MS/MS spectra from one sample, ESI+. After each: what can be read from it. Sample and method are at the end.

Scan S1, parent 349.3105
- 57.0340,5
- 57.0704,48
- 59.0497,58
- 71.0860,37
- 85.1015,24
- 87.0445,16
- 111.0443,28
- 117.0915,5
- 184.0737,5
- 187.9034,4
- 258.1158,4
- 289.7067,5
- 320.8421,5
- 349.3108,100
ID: Ion formula C23H41O2+; adduct and structure open. Retention 8.9 min.
Assigned peaks: 57.0340 C3H5O+ | 57.0704 C4H9+ | 59.0497 C3H7O+ | 71.0860 C5H11+ | 85.1015 C6H13+ | 87.0445 C4H7O2+ | 111.0443 C6H7O2+ | 117.0915 C6H13O2+ | 349.3108 C23H41O2+ (precursor)

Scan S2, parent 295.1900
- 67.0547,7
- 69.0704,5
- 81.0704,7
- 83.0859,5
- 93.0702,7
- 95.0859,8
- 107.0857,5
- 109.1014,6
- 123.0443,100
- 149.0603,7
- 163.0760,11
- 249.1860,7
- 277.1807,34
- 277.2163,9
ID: Likely formula C17H26O4 ([M+H]+, ion C17H27O4+). Retention 5.1 min.
Assigned peaks: 67.0547 C5H7+ | 69.0704 C5H9+ | 81.0704 C6H9+ | 83.0859 C6H11+ | 93.0702 C7H9+ | 95.0859 C7H11+ | 107.0857 C8H11+ | 109.1014 C8H13+ | 123.0443 C7H7O2+ | 149.0603 C9H9O2+ | 163.0760 C10H11O2+ | 249.1860 C16H25O2+ loss of CH2O2 | 277.1807 C17H25O3+ loss of H2O
Chance of each structure for C17H26O4 [M+H]+: O=C(O)CCCCCCCCCCc1cc(O)cc(O)c1 (in silico): 0.20 | 11-(3,4-dihydroxyphenyl)undecanoic acid, O=C(O)CCCCCCCCCCc1ccc(O)c(O)c1: 0.04 | not listed: 0.76

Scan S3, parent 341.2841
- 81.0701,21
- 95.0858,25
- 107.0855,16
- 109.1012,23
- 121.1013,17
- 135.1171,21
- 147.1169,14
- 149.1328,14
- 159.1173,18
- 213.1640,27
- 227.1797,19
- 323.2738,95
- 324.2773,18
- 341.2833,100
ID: Ion formula C24H37O+; adduct and structure open. Likely class: Steroids and steroid derivatives. Retention 6.7 min.
Assigned peaks: 81.0701 C6H9+ | 95.0858 C7H11+ | 107.0855 C8H11+ | 109.1012 C8H13+ | 121.1013 C9H13+ | 135.1171 C10H15+ | 147.1169 C11H15+ | 149.1328 C11H17+ | 159.1173 C12H15+ | 213.1640 C16H21+ | 227.1797 C17H23+ | 323.2738 C24H35+ loss of H2O | 341.2833 C24H37O+ (precursor)
Chance of each structure: CC(CCC=O)C1CCC2C3CCC4CC(O)CCC4(C)C3=CCC12C as [M+H-H2O]+: 0.04 | CC(=O)CCCC1CCC2C3CC=C4CC(O)CCC4(C)C3CCC12C as [M+H-H2O]+: 0.03 | Lithocholic acid, CC(CCC(=O)O)C1CCC2C3CCC4CC(O)CCC4(C)C3CCC12C as [M+H-2H2O]+: 0.03 | not listed: 0.90

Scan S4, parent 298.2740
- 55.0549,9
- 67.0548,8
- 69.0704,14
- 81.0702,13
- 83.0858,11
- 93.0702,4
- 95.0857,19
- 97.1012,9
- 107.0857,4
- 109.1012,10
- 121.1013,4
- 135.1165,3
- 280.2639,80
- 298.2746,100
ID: Ion formula C18H36NO2+; adduct and structure open. Retention 4.9 min.
Assigned peaks: 55.0549 C4H7+ | 67.0548 C5H7+ | 69.0704 C5H9+ | 81.0702 C6H9+ | 83.0858 C6H11+ | 93.0702 C7H9+ | 95.0857 C7H11+ | 97.1012 C7H13+ | 107.0857 C8H11+ | 109.1012 C8H13+ | 121.1013 C9H13+ | 280.2639 C18H34NO+ loss of H2O | 298.2746 C18H36NO2+ (precursor)

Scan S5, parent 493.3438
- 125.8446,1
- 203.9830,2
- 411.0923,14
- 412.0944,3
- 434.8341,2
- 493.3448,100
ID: No annotation. Retention 8.2 min.

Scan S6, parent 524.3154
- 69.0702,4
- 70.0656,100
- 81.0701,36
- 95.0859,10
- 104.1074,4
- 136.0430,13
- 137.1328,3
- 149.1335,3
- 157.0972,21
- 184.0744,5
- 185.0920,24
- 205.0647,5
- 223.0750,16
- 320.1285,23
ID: Likely formula C27H45N3O5S ([M+H]+, ion C27H46N3O5S+). Retention 5.5 min.
Assigned peaks: 70.0656 C4H8N+ | 81.0701 C6H9+ | 95.0859 C7H11+ | 104.1074 C5H14NO+ | 136.0430 C4H10NO2S+ | 157.0972 C7H13N2O2+ | 185.0920 C8H13N2O3+ | 320.1285 C12H22N3O5S+

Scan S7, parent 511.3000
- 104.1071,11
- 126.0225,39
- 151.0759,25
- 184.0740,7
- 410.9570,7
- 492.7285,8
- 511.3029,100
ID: No annotation. Retention 6.0 min.

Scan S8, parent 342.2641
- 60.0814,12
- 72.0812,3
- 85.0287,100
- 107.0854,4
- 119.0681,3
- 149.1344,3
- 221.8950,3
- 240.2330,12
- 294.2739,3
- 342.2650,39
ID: Ion formula C19H36NO4+; adduct and structure open. Likely class: Fatty Acyls. Retention 4.9 min.
Assigned peaks: 60.0814 C3H10N+ | 85.0287 C4H5O2+ | 240.2330 C15H30NO+ | 342.2650 C19H36NO4+ (precursor)

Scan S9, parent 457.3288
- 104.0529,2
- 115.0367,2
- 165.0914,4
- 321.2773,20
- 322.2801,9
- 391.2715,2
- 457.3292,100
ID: Not annotated. Retention 7.2 min.

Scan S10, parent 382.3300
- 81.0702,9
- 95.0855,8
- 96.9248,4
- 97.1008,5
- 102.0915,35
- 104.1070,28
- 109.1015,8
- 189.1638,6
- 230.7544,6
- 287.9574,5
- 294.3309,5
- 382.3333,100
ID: Ion formula C23H44NO3+; adduct and structure open. Likely class: Fatty Acyls. Retention 5.4 min.
Assigned peaks: 81.0702 C6H9+ | 95.0855 C7H11+ | 97.1008 C7H13+ | 102.0915 C5H12NO+ | 104.1070 C5H14NO+ | 109.1015 C8H13+ | 189.1638 C14H21+ | 382.3333 C23H44NO3+ (precursor)

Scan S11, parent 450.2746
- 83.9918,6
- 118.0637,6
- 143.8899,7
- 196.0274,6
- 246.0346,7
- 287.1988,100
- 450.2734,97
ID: No confident match or formula. Retention 8.1 min.

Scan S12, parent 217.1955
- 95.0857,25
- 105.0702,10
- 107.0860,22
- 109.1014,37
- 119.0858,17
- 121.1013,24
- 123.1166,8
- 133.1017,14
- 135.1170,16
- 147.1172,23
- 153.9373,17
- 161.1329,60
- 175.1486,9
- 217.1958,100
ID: Ion formula C16H25+; adduct and structure open. Retention 8.0 min.
Assigned peaks: 95.0857 C7H11+ | 105.0702 C8H9+ | 107.0860 C8H11+ | 109.1014 C8H13+ | 119.0858 C9H11+ loss of C7H14 | 121.1013 C9H13+ loss of C7H12 | 123.1166 C9H15+ loss of C7H10 | 133.1017 C10H13+ loss of C6H12 | 135.1170 C10H15+ loss of C6H10 | 147.1172 C11H15+ loss of C5H10 | 161.1329 C12H17+ loss of C4H8 | 175.1486 C13H19+ loss of C3H6 | 217.1958 C16H25+ (precursor)

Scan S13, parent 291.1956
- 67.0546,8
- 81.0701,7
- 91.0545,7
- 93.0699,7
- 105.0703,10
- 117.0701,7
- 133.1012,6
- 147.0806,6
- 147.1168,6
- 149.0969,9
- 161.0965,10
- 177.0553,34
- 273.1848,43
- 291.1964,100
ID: Ion formula C18H27O3+; adduct and structure open. Retention 4.1 min.
Assigned peaks: 67.0546 C5H7+ | 81.0701 C6H9+ | 91.0545 C7H7+ | 93.0699 C7H9+ | 105.0703 C8H9+ | 117.0701 C9H9+ | 133.1012 C10H13+ | 147.0806 C10H11O+ | 147.1168 C11H15+ | 149.0969 C10H13O+ | 161.0965 C11H13O+ | 177.0553 C10H9O3+ | 273.1848 C18H25O2+ loss of H2O | 291.1964 C18H27O3+ (precursor)

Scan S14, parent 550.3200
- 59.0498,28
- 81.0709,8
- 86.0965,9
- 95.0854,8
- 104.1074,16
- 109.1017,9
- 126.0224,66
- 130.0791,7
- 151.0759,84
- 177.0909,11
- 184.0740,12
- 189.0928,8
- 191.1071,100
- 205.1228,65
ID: Ion formula C30H48NO6S+; adduct and structure open. Retention 6.3 min.
Assigned peaks: 59.0498 C3H7O+ | 81.0709 C6H9+ | 86.0965 C5H12N+ | 95.0854 C7H11+ | 104.1074 C5H14NO+ | 109.1017 C8H13+ | 126.0224 C2H8NO3S+ | 151.0759 C9H11O2+ | 177.0909 C11H13O2+ | 184.0740 C9H12O4+• | 191.1071 C12H15O2+ | 205.1228 C13H17O2+

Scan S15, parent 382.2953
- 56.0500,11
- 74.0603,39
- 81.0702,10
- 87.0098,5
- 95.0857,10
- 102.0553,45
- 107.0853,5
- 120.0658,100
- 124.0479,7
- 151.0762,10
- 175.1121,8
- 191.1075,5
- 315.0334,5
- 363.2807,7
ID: Ion formula C22H40NO4+; adduct and structure open. Retention 6.9 min.
Assigned peaks: 56.0500 C3H6N+ | 74.0603 C3H8NO+ | 81.0702 C6H9+ | 95.0857 C7H11+ | 102.0553 C4H8NO2+ | 107.0853 C8H11+ | 120.0658 C4H10NO3+ | 151.0762 C9H11O2+ | 175.1121 C12H15O+ | 191.1075 C12H15O2+

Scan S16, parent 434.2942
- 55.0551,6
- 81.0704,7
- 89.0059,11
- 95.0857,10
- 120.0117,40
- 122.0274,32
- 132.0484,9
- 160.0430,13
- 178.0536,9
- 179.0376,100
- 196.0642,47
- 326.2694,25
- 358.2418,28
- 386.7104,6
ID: Likely formula C22H43NO5S ([M+H]+, ion C22H44NO5S+). Likely class: Carboxylic acids and derivatives. Retention 6.8 min.
Assigned peaks: 55.0551 C4H7+ | 81.0704 C6H9+ | 89.0059 C3H5OS+ | 95.0857 C7H11+ | 120.0117 C3H6NO2S+ | 122.0274 C3H8NO2S+ | 132.0484 C5H10NOS+ | 160.0430 C6H10NO2S+ | 178.0536 C6H12NO3S+ | 179.0376 C6H11O4S+ | 196.0642 C6H14NO4S+ | 326.2694 C19H36NO3+ | 358.2418 C19H36NO3S+ loss of C3H8O2
Chance of each structure for C22H43NO5S [M+H]+: CCCCCCCCCCCCCCCC(=O)NC(CSCC(O)CO)C(=O)O: 0.50 | CCCCCCCCCCCCCCCC(=O)NC(CSC(CO)CO)C(=O)O: 0.09 | not listed: 0.41

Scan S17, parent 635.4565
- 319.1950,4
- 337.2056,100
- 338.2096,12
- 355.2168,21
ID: Not annotated. Retention 6.4 min.

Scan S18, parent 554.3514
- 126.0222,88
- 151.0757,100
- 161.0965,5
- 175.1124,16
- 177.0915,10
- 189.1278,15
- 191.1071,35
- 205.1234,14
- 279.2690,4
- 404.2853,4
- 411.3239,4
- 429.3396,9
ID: Likely formula C30H51NO6S ([M+H]+, ion C30H52NO6S+). Likely class: Prenol lipids. Retention 6.9 min.
Assigned peaks: 126.0222 C2H8NO3S+ | 151.0757 C9H11O2+ | 161.0965 C11H13O+ | 175.1124 C12H15O+ | 177.0915 C11H13O2+ | 189.1278 C13H17O+ | 191.1071 C12H15O2+ | 205.1234 C13H17O2+ | 279.2690 C19H35O+ | 404.2853 C21H42NO4S+ | 429.3396 C25H49O3S+
Chance of each structure for C30H51NO6S [M+H]+: Cc1c(O)cc2c(c1C)OC(C)(CCCC(C)CCCC(C)CCCC(C)C(=O)NCCS(=O)(=O)O)CC2 (in silico): 0.20 | not listed: 0.80

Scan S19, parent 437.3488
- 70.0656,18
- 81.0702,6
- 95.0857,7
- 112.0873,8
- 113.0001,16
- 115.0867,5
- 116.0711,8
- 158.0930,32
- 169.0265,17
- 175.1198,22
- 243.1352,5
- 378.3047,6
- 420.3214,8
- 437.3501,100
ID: C24H44N4O3, [M+H]+: FA 18:2 amide of arginine or an isomer (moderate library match). Retention 5.9 min.
Assigned peaks: 70.0656 C4H8N+ | 81.0702 C6H9+ | 95.0857 C7H11+ | 112.0873 C5H10N3+ | 115.0867 C5H11N2O+ | 116.0711 C5H10NO2+ | 158.0930 C6H12N3O2+ | 175.1198 C6H15N4O2+ | 420.3214 C24H42N3O3+ loss of NH3 | 437.3501 C24H45N4O3+ (precursor)

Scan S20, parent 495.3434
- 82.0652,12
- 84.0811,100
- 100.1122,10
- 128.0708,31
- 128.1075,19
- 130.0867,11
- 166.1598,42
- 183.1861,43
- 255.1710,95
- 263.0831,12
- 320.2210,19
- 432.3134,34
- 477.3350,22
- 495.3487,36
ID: Ion formula C27H47N2O6+; adduct and structure open. Likely class: Carboxylic acids and derivatives. Retention 5.0 min.
Assigned peaks: 82.0652 C5H8N+ | 84.0811 C5H10N+ | 100.1122 C6H14N+ | 128.0708 C6H10NO2+ | 128.1075 C7H14NO+ | 130.0867 C6H12NO2+ | 166.1598 C11H20N+ | 183.1861 C11H23N2+ | 255.1710 C13H23N2O3+ | 432.3134 C26H42NO4+ loss of CH5NO2 | 477.3350 C27H45N2O5+ loss of H2O | 495.3487 C27H47N2O6+ (precursor)

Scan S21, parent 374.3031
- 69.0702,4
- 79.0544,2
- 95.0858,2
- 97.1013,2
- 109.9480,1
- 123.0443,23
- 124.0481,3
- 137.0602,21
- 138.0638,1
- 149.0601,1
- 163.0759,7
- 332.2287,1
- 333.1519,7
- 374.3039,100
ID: Ion formula C22H41NNaO2+; adduct and structure open. Another ion of the same compound would help confirm this. Retention 7.5 min.
Assigned peaks: 69.0702 C5H9+ | 79.0544 C6H7+ | 95.0858 C7H11+ | 97.1013 C7H13+ | 123.0443 C7H7O2+ | 137.0602 C8H9O2+ | 374.3039 C22H41NNaO2+ (precursor)

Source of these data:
Species: Mus musculus
Mass spectrometer: Q Exactive
Preparation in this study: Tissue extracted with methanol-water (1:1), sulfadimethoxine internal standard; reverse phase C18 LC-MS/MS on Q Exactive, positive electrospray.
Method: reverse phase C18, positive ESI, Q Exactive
Extract: methanol-water (1:1)
Data set: ABX 3D Mouse Plates 1-16
